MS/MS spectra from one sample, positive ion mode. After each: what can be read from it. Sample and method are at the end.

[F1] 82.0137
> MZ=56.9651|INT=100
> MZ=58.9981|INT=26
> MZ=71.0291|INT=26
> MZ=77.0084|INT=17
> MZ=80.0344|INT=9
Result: Unknown. Elutes at 1.1 min.

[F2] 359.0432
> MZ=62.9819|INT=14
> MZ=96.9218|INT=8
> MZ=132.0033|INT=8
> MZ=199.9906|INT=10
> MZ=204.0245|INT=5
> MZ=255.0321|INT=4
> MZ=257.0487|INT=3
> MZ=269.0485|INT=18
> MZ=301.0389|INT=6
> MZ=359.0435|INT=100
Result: No annotation. Elutes at 1.1 min.

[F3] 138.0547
> MZ=50.0155|INT=10 = C4H2+•
> MZ=51.0233|INT=6 = C4H3+ (loss of C3H5NO2)
> MZ=53.0025|INT=7 = C3HO+ (loss of C4H7NO)
> MZ=53.0390|INT=8 = C4H5+ (loss of C3H3NO2)
> MZ=65.0387|INT=17 = C5H5+ (loss of C2H3NO2)
> MZ=94.0652|INT=19 = C6H8N+ (loss of CO2)
> MZ=96.0445|INT=8 = C5H6NO+ (loss of C2H2O)
> MZ=109.0525|INT=9 = C6H7NO+•
> MZ=110.0601|INT=28 = C6H8NO+ (loss of CO)
> MZ=138.0550|INT=100 = precursor
Result: Composition C7H8NO2+; not identified further. Likely class: Pyridines and derivatives. Elutes at 1.3 min.

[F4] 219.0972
> MZ=51.0233|INT=17
> MZ=56.0498|INT=20 = C3H6N+
> MZ=84.0444|INT=100 = C4H6NO+
> MZ=84.0808|INT=11 = C5H10N+
> MZ=90.0549|INT=73 = C3H8NO2+
> MZ=95.0491|INT=20
> MZ=130.0499|INT=24 = C5H8NO3+ (loss of C3H7NO2)
> MZ=156.0654|INT=17 = C7H10NO3+ (loss of CH5NO2)
> MZ=202.0708|INT=13 = C8H12NO5+ (loss of NH3)
> MZ=219.0971|INT=19 = precursor
Result: C8H14N2O5, [M+H]+: Gamma-Glutamylalanine or an isomer (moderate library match). CC(NC(=O)CCC(N)C(=O)O)C(=O)O. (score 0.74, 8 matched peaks). Elutes at 1.4 min.

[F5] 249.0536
> MZ=56.0499|INT=6 = C3H6N+
> MZ=56.9650|INT=10
> MZ=57.9875|INT=28
> MZ=58.9953|INT=91 = C2H3S+
> MZ=86.9898|INT=7 = C3H3OS+
> MZ=100.0215|INT=83 = C4H6NS+
> MZ=116.0166|INT=35 = C4H6NOS+
> MZ=146.0272|INT=11 = C5H8NO2S+
> MZ=203.0487|INT=100 = C7H11N2O3S+ (loss of CH2O2)
> MZ=249.0536|INT=8 = precursor
Result: Ion C8H13N2O5S+, likely [M+H]+ of C8H12N2O5S; structure open. Likely class: Carboxylic acids and derivatives. Elutes at 1.8 min.
Chance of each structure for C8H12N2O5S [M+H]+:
  O=C(O)CNC(=O)C1CSCC(C(=O)O)N1 (in silico): 9%
  CC1(C(=O)O)NC(C(=O)NCC(=O)O)CS1 (in silico): 8%
  none of these: 83%

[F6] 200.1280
> MZ=55.0546|INT=25 = C4H7+
> MZ=56.9650|INT=28
> MZ=57.0702|INT=9 = C4H9+
> MZ=67.0543|INT=29 = C5H7+
> MZ=69.0700|INT=13 = C5H9+
> MZ=74.0964|INT=29 = C4H12N+
> MZ=95.0492|INT=34 = C6H7O+
> MZ=97.0077|INT=10
> MZ=176.9810|INT=11
> MZ=200.1283|INT=100 = precursor
Result: Composition C10H18NO3+; not identified further. Elutes at 1.9 min.

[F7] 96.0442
> MZ=50.0155|INT=25 = C4H2+•
> MZ=51.0233|INT=43 = C4H3+ (loss of CH3NO)
> MZ=52.0311|INT=35
> MZ=53.0025|INT=12 = C3HO+ (loss of C2H5N)
> MZ=53.0389|INT=12 = C4H5+ (loss of HNCO)
> MZ=56.9651|INT=3
> MZ=65.0024|INT=3 = C4HO+ (loss of CH5N)
> MZ=67.0543|INT=3
> MZ=79.0416|INT=60 = C5H5N+•
> MZ=96.0443|INT=100 = precursor
Result: Composition C5H6NO+; not identified further. Elutes at 2.0 min.

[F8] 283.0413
> MZ=55.0182|INT=37 = C3H3O+
> MZ=74.0059|INT=100 = C2H4NS+
> MZ=84.0444|INT=25 = C4H6NO+
> MZ=85.0396|INT=41 = C3H5N2O+
> MZ=130.0499|INT=71 = C5H8NO3+
> MZ=131.0451|INT=24 = C4H7N2O3+
> MZ=177.0329|INT=78 = C5H9N2O3S+
> MZ=180.0147|INT=25 = C5H10NO2S2+
> MZ=189.9988|INT=23 = C6H8NO2S2+ (loss of C2H7NO3)
> MZ=283.0426|INT=48 = precursor
Result: Ion C8H15N2O5S2+, likely [M+H]+ of C8H14N2O5S2; structure open. Likely class: Carboxylic acids and derivatives. Elutes at 2.4 min.
Chance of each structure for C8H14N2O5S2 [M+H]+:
  NC(CSSCCC(=O)O)C(=O)NCC(=O)O (in silico): 22%
  none of these: 78%

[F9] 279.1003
> MZ=56.0498|INT=62 = C3H6N+
> MZ=56.9651|INT=42
> MZ=61.0109|INT=32 = C2H5S+
> MZ=63.9386|INT=6
> MZ=84.0443|INT=65 = C4H6NO+
> MZ=104.0524|INT=56 = C4H10NS+
> MZ=133.0318|INT=32 = C5H9O2S+
> MZ=150.0586|INT=100 = C5H12NO2S+
> MZ=250.0046|INT=13
> MZ=279.1007|INT=16 = precursor
Result: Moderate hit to gamma-Glutamylmethionine, CSCCC(NC(=O)CCC(N)C(=O)O)C(=O)O; C10H18N2O5S as [M+H]+. The formula is firmer than the structure. Class: Organic acids and derivatives / Carboxylic acids and derivatives. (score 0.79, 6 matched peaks). Elutes at 2.9 min.

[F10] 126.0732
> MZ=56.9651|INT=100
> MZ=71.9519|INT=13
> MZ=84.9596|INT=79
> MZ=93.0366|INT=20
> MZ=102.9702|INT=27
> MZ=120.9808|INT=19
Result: No confident match or formula. Elutes at 3.0 min.

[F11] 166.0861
> MZ=50.0155|INT=20 = C4H2+•
> MZ=51.0233|INT=17 = C4H3+
> MZ=56.9650|INT=29
> MZ=57.0701|INT=11 = C4H9+
> MZ=84.9596|INT=13
> MZ=91.0541|INT=7 = C7H7+ (loss of C2H5NO2)
> MZ=95.0492|INT=9 = C6H7O+ (loss of C3H5NO)
> MZ=103.0541|INT=44 = C8H7+ (loss of CH5NO2)
> MZ=120.0807|INT=100 = C8H10N+ (loss of CH2O2)
> MZ=121.0842|INT=9
Result: Ion C9H12NO2+, likely [M+H]+ of C9H11NO2; structure open. Elutes at 3.0 min.
Chance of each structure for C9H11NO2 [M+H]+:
  Phenylalanine, NC(Cc1ccccc1)C(=O)O: 23%
  none of these: 77%

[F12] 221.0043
> MZ=57.0700|INT=6 = C4H9+
> MZ=57.9874|INT=36
> MZ=58.9952|INT=100 = C2H3S+
> MZ=70.0288|INT=7 = C3H4NO+
> MZ=76.0392|INT=21 = C2H6NO2+
> MZ=90.9766|INT=18
> MZ=116.0166|INT=11 = C4H6NOS+
> MZ=117.9780|INT=78 = C3H4NS2+
> MZ=174.9994|INT=10 = C5H7N2OS2+ (loss of CH2O2)
> MZ=221.0052|INT=48 = precursor
Result: Ion C6H9N2O3S2+, likely [M+H]+ of C6H8N2O3S2; structure open. Elutes at 3.3 min.
Chance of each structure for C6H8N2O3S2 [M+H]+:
  O=C(O)CNC(=O)C1CSC(=S)N1: 33%
  none of these: 67%

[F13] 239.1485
> MZ=56.9651|INT=22
> MZ=84.9595|INT=6
> MZ=89.0596|INT=100 = C4H9O2+
> MZ=91.9242|INT=8
> MZ=118.8705|INT=5
> MZ=133.0859|INT=48 = C6H13O3+
> MZ=185.8393|INT=6
Result: Composition C10H23O6+; not identified further. May be an in-source fragment. Elutes at 4.2 min.

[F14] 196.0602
> MZ=53.0026|INT=21 = C3HO+
> MZ=55.0545|INT=100 = C4H7+
> MZ=67.0543|INT=70 = C5H7+
> MZ=69.0700|INT=44
> MZ=70.0653|INT=23
> MZ=79.0542|INT=23 = C6H7+
> MZ=81.0699|INT=53 = C6H9+
> MZ=84.0444|INT=41 = C4H6NO+
> MZ=95.0854|INT=50
> MZ=121.0284|INT=40 = C7H5O2+ (loss of C2H5NO2)
Result: Ion C9H10NO4+, likely [M+H]+ of C9H9NO4; structure open. Elutes at 4.2 min.

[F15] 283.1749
> MZ=79.0688|INT=6
> MZ=89.0596|INT=100 = C4H9O2+ (*CCOCCO)
> MZ=133.0862|INT=36 = C6H13O3+ (*CCOCCOCCO)
> MZ=177.1122|INT=10 = C8H17O4+ (*CCOCCOCCOCCO)
> MZ=283.1733|INT=8 = precursor
Result: C12H26O7, seen as [M+H]+; assigned to Hexaethylene glycol, OCCOCCOCCOCCOCCOCCO. Likely class: Organooxygen compounds. Elutes at 4.6 min.
Chance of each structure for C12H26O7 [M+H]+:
  Hexaethylene glycol, OCCOCCOCCOCCOCCOCCO: 94%
  none of these: 6%

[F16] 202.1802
> MZ=50.8958|INT=4
> MZ=56.0366|INT=5
> MZ=57.0702|INT=9 = C4H9+
> MZ=58.0654|INT=44 = C3H8N+
> MZ=81.0211|INT=4
> MZ=86.0963|INT=5 = C5H12N+
> MZ=100.1119|INT=42 = C6H14N+
> MZ=142.1589|INT=11 = C9H20N+ (loss of C2H4O2)
> MZ=202.1802|INT=100 = precursor
Result: Composition C11H24NO2+; not identified further. Elutes at 5.7 min.

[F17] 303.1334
> MZ=51.0233|INT=11 = C4H3+
> MZ=65.0388|INT=10 = C5H5+
> MZ=95.0491|INT=10 = C6H7O+
> MZ=198.0912|INT=28 = C13H12NO+
> MZ=215.1177|INT=20 = C13H15N2O+ (loss of C3H4O3)
> MZ=228.0894|INT=10 = C13H12N2O2+•
> MZ=243.1130|INT=51 = C14H15N2O2+ (loss of C2H4O2)
> MZ=285.1233|INT=100 = C16H17N2O3+ (loss of H2O)
> MZ=286.1258|INT=15
> MZ=303.1339|INT=39 = precursor
Result: Ion C16H19N2O4+, likely [M+H]+ of C16H18N2O4; structure open. Elutes at 5.8 min.
Chance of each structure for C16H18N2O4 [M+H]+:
  C=CC1=C(C)C(=O)NC1=CC1=C(C)C(CCC(=O)O)C(=O)N1: 25%
  C=CC1=C(C)C(=CC2=C(C)C(CCC(=O)O)C(=O)N2)NC1=O: 20%
  none of these: 55%

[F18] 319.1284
> MZ=56.9650|INT=32
> MZ=115.0541|INT=44 = C9H7+
> MZ=213.1024|INT=20 = C13H13N2O+
> MZ=226.0742|INT=35 = C13H10N2O2+•
> MZ=241.0972|INT=67 = C14H13N2O2+ (loss of C2H6O3)
> MZ=255.1126|INT=18 = C15H15N2O2+ (loss of CH2O2 + H2O)
> MZ=256.0966|INT=36 = C15H14NO3+ (loss of CH5NO2)
> MZ=283.1082|INT=73 = C16H15N2O3+ (loss of 2 H2O)
> MZ=301.1180|INT=100 = C16H17N2O4+ (loss of H2O)
> MZ=302.0993|INT=40
Result: Ion C16H19N2O5+, likely [M+H]+ of C16H18N2O5; structure open. Elutes at 6.4 min.
Chance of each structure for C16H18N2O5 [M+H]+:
  C=CC1=C(C)C(=O)NC1(O)C=C1NC(=O)C(CCC(=O)O)=C1C: 7%
  C=CC1=C(C)C(O)(C=C2NC(=O)C(CCC(=O)O)=C2C)NC1=O: 4%
  none of these: 89%

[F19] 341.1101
> MZ=56.9651|INT=27
> MZ=81.0702|INT=5 = C6H9+
> MZ=83.9971|INT=5
> MZ=111.9124|INT=8
> MZ=131.1488|INT=6
> MZ=236.1353|INT=7
> MZ=295.0503|INT=7
> MZ=318.3793|INT=7
> MZ=323.0995|INT=53 = C16H16N2NaO4+ (loss of H2O)
> MZ=341.1109|INT=100 = precursor
Result: Ion C16H18N2NaO5+, likely [M+Na]+ of C16H18N2O5; structure open. Another ion of the same compound would help confirm this. Elutes at 6.4 min.

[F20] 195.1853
> MZ=53.0025|INT=20
> MZ=55.0182|INT=22
> MZ=55.0545|INT=100 = C4H7+
> MZ=56.0497|INT=17 = C3H6N+
> MZ=67.0544|INT=72 = C5H7+
> MZ=69.0699|INT=39 = C5H9+
> MZ=79.0543|INT=29 = C6H7+
> MZ=81.0698|INT=51 = C6H9+
> MZ=84.0443|INT=41
> MZ=95.0855|INT=48 = C7H11+
Result: Composition C12H23N2+; not identified further. Likely class: Organonitrogen compounds. Elutes at 6.5 min.

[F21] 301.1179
> MZ=51.0233|INT=14 = C4H3+
> MZ=65.0386|INT=16 = C5H5+
> MZ=95.0490|INT=14 = C6H7O+
> MZ=115.0544|INT=17 = C9H7+
> MZ=213.1019|INT=14 = C13H13N2O+ (loss of C3H4O3)
> MZ=241.0968|INT=34 = C14H13N2O2+ (loss of C2H4O2)
> MZ=255.1134|INT=15 = C15H15N2O2+ (loss of CH2O2)
> MZ=256.0963|INT=37 = C15H14NO3+ (loss of CH3NO)
> MZ=283.1076|INT=100 = C16H15N2O3+ (loss of H2O)
> MZ=301.1183|INT=30 = precursor
Result: Ion C16H17N2O4+, likely [M+H]+ of C16H16N2O4; structure open. Elutes at 6.7 min.

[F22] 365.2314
> MZ=53.0389|INT=23 = C4H5+
> MZ=65.0388|INT=24 = C5H5+
> MZ=79.0542|INT=26 = C6H7+
> MZ=91.0543|INT=57 = C7H7+
> MZ=95.0491|INT=32 = C6H7O+
> MZ=128.0623|INT=19 = C10H8+•
> MZ=329.2108|INT=43 = C21H29O3+ (loss of 2 H2O)
> MZ=347.2214|INT=100 = C21H31O4+ (loss of H2O)
> MZ=348.2250|INT=21
> MZ=365.2319|INT=45 = precursor
Result: Composition C21H33O5+; not identified further. Elutes at 7.3 min.

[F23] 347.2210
> MZ=55.0545|INT=10 = C4H7+
> MZ=65.0388|INT=8 = C5H5+
> MZ=79.0541|INT=12 = C6H7+
> MZ=91.0541|INT=23 = C7H7+
> MZ=95.0490|INT=25 = C6H7O+
> MZ=105.0698|INT=8 = C8H9+
> MZ=107.0852|INT=9 = C8H11+
> MZ=149.1330|INT=10 = C11H17+
> MZ=329.2121|INT=13 = C21H29O3+ (loss of H2O)
> MZ=347.2222|INT=100 = precursor
Result: Composition C21H31O4+; not identified further. Co-elutes with F22, which gives this ion as a fragment: possibly formed in the source. Elutes at 7.3 min.

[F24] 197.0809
> MZ=53.0025|INT=8 = C3HO+
> MZ=55.0182|INT=18 = C3H3O+
> MZ=55.0545|INT=100 = C4H7+
> MZ=57.0701|INT=17 = C4H9+
> MZ=67.0543|INT=59 = C5H7+
> MZ=69.0700|INT=29 = C5H9+
> MZ=79.0542|INT=20 = C6H7+
> MZ=81.0698|INT=43 = C6H9+
> MZ=84.0443|INT=29
> MZ=95.0853|INT=33 = C7H11+
Result: Composition C10H13O4+; not identified further. Elutes at 7.9 min.

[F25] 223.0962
> MZ=71.0492|INT=13 = C4H7O+
> MZ=121.0284|INT=7 = C7H5O2+
> MZ=135.0440|INT=5 = C8H7O2+ (loss of C4H8O2)
> MZ=139.0389|INT=11 = C7H7O3+ (loss of C5H8O)
> MZ=153.0547|INT=5 = C8H9O3+ (loss of C4H6O)
> MZ=163.0756|INT=5 = C10H11O2+ (loss of C2H4O2)
> MZ=181.0858|INT=100 = C10H13O3+ (loss of C2H2O)
> MZ=182.0893|INT=11
Result: Composition C12H15O4+; not identified further. Likely class: Fatty Acyls. Elutes at 9.0 min.

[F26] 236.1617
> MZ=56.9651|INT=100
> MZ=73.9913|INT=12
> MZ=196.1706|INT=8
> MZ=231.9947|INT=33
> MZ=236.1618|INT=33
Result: Unassigned. Elutes at 9.1 min.

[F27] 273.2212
> MZ=51.0233|INT=37 = C4H3+
> MZ=56.9651|INT=100
> MZ=65.0388|INT=38 = C5H5+
> MZ=91.0542|INT=39 = C7H7+
> MZ=105.0698|INT=43 = C8H9+
> MZ=107.0855|INT=35 = C8H11+
> MZ=145.1009|INT=43 = C11H13+
> MZ=147.1168|INT=55 = C11H15+
> MZ=255.2104|INT=100 = C19H27+ (loss of H2O)
> MZ=273.2210|INT=93 = precursor
Result: Composition C19H29O+; not identified further. Likely class: Steroids and steroid derivatives. Elutes at 9.1 min.
Chance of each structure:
  CC12CCCC=C1CCC1=C2CCC2(C)C(O)CCC12 as [M+H]+: 16%
  Androsterone, CC12CCC3C(CCC4CC(O)CCC43C)C1CCC2=O as [M+H-H2O]+: 10%
  none of these: 74%

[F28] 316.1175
> MZ=56.9652|INT=7
> MZ=63.0232|INT=16 = C5H3+
> MZ=65.0387|INT=19 = C5H5+
> MZ=89.0384|INT=24 = C7H5+
> MZ=115.0541|INT=39 = C9H7+
> MZ=143.0490|INT=15 = C10H7O+
> MZ=171.0438|INT=12 = C11H7O2+
> MZ=201.0545|INT=100 = C12H9O3+
> MZ=202.0577|INT=6
Result: Composition C17H18NO5+; not identified further. Elutes at 9.2 min.

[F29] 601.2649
> MZ=197.1074|INT=10 = C13H13N2+
> MZ=211.1231|INT=10 = C14H15N2+
> MZ=225.1019|INT=12 = C14H13N2O+
> MZ=285.1236|INT=11 = C16H17N2O3+
> MZ=299.1389|INT=100 = C17H19N2O3+
> MZ=300.1445|INT=19
> MZ=301.1183|INT=8 = C16H17N2O4+
> MZ=301.1544|INT=23 = C17H21N2O3+
> MZ=303.1336|INT=29 = C16H19N2O4+
> MZ=601.2654|INT=14 = precursor
Result: Composition C33H37N4O7+; not identified further. Likely class: Tetrapyrroles and derivatives. Elutes at 9.5 min.

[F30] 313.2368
> MZ=55.0545|INT=17 = C4H7+
> MZ=67.0542|INT=28 = C5H7+
> MZ=71.0492|INT=15 = C4H7O+
> MZ=71.0857|INT=32 = C5H11+
> MZ=81.0700|INT=12 = C6H9+
> MZ=99.0807|INT=10 = C6H11O+
> MZ=141.1273|INT=41 = C9H17O+
> MZ=277.2172|INT=31 = C18H29O2+ (loss of 2 H2O)
> MZ=295.2260|INT=100 = C18H31O3+ (loss of H2O)
> MZ=296.2290|INT=10
Result: Ion C18H33O4+, likely [M+H]+ of C18H32O4; structure open. Elutes at 9.7 min.
Chance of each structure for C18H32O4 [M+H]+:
  CCCCCC(=O)CCCC(=O)CCCCCCCC(=O)O (in silico): 14%
  none of these: 86%

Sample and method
Organism or sample type: Homo sapiens
Instrument: Q Exactive
Run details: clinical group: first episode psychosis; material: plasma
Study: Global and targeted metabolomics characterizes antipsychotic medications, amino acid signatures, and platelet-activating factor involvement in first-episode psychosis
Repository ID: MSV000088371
